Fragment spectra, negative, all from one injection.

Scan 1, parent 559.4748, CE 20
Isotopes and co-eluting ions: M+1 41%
559.475 100 C36H63O4- (precursor)
542.462 1
541.450 1
517.496 2
516.487 15
515.486 33 C35H63O2- (loss of CO2)
476.452 2
475.450 5 C32H59O2- (loss of C4H4O2)
474.479 2
473.480 3
451.457 1
151.001 1
125.024 1 C6H5O3-
Interpretation: Likely formula C36H64O4 ([M-H]-, ion C36H63O4-). Class: Organooxygen compounds. (p = 0.99). Retention 367 s.

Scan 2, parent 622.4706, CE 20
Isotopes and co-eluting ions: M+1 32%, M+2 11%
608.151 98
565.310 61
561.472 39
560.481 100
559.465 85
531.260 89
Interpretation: Not annotated. Retention 367 s.

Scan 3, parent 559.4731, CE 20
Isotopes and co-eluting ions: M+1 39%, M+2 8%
559.473 100 C36H63O4- (precursor)
541.460 1
517.514 1
517.490 2
517.447 1
516.485 15
515.940 1
515.484 34 C35H63O2- (loss of CO2)
476.455 1
475.556 1
475.501 1
475.453 5 C32H59O2- (loss of C4H4O2)
473.518 1
473.473 3 C33H61O- (loss of C3H2O3)
449.473 1
125.024 3 C6H5O3-
122.101 1
Interpretation: Likely formula C36H64O4 ([M-H]-, ion C36H63O4-). (p = 0.99). Retention 368 s.

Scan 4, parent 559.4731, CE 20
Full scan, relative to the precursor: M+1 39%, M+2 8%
559.473 100 C36H63O4- (precursor)
541.464 1
517.487 2
516.488 13
515.484 32 C35H63O2- (loss of CO2)
476.447 2
475.452 4 C32H59O2- (loss of C4H4O2)
474.485 1
473.469 3 C33H61O- (loss of C3H2O3)
451.461 1
151.004 1
132.857 1
125.027 3
Interpretation: Likely formula C36H64O4 ([M-H]-, ion C36H63O4-). Class: Organooxygen compounds. (p = 0.99). Retention 368 s.

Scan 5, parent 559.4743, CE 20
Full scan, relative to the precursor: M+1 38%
559.476 100 C36H63O4- (precursor)
541.467 2 C36H61O3- (loss of H2O)
518.668 1
517.497 3
516.621 1
516.489 21
515.487 37 C35H63O2- (loss of CO2)
477.459 1
476.468 2
475.507 1
475.455 6 C32H59O2- (loss of C4H4O2)
474.468 1
473.474 2 C33H61O- (loss of C3H2O3)
449.470 1
151.086 1
133.064 1
126.025 1
125.025 2 C6H5O3-
122.036 1
Interpretation: Likely formula C36H64O4 ([M-H]-, ion C36H63O4-). (p = 0.98). Retention 369 s.

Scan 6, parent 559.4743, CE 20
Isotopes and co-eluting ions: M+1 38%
559.472 100 C36H63O4- (precursor)
550.321 1
543.473 1
518.498 1
517.484 3
516.491 8
515.669 1
515.484 27 C35H63O2- (loss of CO2)
477.428 1 C31H57O3- (loss of C5H6O)
476.467 1
475.451 3 C32H59O2- (loss of C4H4O2)
474.466 1
473.478 2 C33H61O- (loss of C3H2O3)
278.892 1
126.025 1
125.027 2
107.070 2 C4H11O3-
107.014 1
Interpretation: Likely formula C36H64O4 ([M-H]-, ion C36H63O4-). Class: Organooxygen compounds. (p = 0.97). Retention 369 s.

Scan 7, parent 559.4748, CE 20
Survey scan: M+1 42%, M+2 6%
559.476 100 C36H63O4- (precursor)
542.480 1
541.463 1
517.505 3
516.487 19
515.489 39 C35H63O2- (loss of CO2)
503.665 1
478.474 1
475.453 5 C32H59O2- (loss of C4H4O2)
474.481 2
474.452 1
473.480 1
473.444 1
470.050 1
451.444 1
258.750 2
200.979 1
125.031 1
125.021 1
107.013 1
Interpretation: Likely formula C36H64O4 ([M-H]-, ion C36H63O4-). Class: Organooxygen compounds. (p = 0.97). Retention 370 s.

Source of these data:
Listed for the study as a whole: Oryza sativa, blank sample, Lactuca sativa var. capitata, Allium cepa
MS platform: Waters Xevo G2 Q-Tof
Sample: tissue: pericarp; organism: Malus domestica
Dataset: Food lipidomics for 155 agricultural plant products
